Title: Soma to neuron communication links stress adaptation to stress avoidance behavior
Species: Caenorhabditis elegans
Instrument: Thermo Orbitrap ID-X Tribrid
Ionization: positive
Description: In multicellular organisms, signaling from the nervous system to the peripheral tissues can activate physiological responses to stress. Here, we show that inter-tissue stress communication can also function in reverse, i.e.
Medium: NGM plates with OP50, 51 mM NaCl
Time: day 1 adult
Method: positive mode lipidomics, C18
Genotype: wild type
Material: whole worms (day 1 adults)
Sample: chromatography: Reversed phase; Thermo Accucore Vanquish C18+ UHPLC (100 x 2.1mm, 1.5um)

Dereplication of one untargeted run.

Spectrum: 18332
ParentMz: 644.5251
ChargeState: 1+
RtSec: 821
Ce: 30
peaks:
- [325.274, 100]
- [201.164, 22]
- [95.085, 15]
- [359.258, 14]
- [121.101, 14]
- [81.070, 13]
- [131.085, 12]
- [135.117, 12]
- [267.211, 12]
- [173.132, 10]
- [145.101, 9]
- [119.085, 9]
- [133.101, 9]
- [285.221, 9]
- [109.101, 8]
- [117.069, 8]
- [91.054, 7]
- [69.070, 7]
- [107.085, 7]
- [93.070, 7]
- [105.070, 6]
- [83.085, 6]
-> diacylglycerol; DG 17:1_20:5; C40H66O5; [M+NH4]+.

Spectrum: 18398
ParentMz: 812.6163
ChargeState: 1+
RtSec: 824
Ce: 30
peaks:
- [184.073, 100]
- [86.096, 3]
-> Lipid PC 38:3 (C46H86NO8P, [M+H]+); chains and positions are not fixed.

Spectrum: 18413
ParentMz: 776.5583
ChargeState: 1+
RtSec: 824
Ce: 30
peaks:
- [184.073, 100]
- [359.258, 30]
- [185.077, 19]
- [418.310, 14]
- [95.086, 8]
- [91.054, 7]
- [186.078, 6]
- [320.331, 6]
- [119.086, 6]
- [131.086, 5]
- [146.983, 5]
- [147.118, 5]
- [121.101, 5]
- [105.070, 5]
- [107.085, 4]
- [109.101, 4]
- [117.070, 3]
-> The ion is C45H79NO7P+.

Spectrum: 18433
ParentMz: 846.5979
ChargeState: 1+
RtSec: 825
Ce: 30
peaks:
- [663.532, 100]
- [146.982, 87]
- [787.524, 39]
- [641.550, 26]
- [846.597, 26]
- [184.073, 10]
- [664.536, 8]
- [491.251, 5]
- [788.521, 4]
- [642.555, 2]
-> Ion formula probably C47H86NNaO8P+.

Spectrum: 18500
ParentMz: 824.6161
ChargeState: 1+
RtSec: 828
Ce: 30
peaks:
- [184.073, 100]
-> Likely formula C47H86NO8P ([M+H]+, ion C47H87NO8P+). Likely class: Glycerophospholipids.

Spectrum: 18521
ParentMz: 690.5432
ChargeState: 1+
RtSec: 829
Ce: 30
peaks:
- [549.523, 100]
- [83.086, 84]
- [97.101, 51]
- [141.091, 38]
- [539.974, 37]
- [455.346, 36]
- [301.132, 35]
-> The ion is C38H77NO7P+.

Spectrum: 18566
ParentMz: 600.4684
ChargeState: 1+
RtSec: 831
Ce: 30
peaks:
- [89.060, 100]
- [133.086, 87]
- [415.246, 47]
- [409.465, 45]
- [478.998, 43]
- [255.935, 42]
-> The ion is C30H66NO10+.

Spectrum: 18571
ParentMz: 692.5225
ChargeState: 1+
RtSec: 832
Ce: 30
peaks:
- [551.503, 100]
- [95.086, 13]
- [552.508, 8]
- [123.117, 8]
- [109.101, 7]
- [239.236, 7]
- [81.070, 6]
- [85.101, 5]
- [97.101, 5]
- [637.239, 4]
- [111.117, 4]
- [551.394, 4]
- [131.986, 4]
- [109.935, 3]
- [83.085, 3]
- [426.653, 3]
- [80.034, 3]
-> Lipid: PE 32:0 (C37H74NO8P, [M+H]+).

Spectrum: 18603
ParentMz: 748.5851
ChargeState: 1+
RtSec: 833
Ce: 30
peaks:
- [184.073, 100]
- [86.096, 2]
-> Likely formula C41H82NO8P ([M+H]+, ion C41H83NO8P+).

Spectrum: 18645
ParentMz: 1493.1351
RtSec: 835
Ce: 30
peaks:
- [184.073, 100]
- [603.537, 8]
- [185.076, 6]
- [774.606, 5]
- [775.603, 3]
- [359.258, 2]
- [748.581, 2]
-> Unknown.

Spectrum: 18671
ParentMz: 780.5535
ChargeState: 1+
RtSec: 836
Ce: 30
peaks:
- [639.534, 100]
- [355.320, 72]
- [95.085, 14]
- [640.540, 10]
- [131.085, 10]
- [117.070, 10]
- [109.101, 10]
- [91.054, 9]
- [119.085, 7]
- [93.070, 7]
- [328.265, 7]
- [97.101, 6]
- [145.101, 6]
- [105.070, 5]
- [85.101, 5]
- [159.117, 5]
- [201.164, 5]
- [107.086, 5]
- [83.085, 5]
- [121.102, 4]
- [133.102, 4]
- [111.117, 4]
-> PE 39:5, C44H78NO8P, [M+H]+; phosphatidylethanolamine by its class-specific fragments.

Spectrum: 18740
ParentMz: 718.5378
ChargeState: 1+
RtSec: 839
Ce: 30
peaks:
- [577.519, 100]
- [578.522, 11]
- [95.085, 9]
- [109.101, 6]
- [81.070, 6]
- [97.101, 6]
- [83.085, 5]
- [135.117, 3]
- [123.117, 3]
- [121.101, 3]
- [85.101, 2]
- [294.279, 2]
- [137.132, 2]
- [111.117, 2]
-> Level 3: PE 34:1 | C39H76NO8P | [M+H]+. Only the total of carbons and double bonds is known.
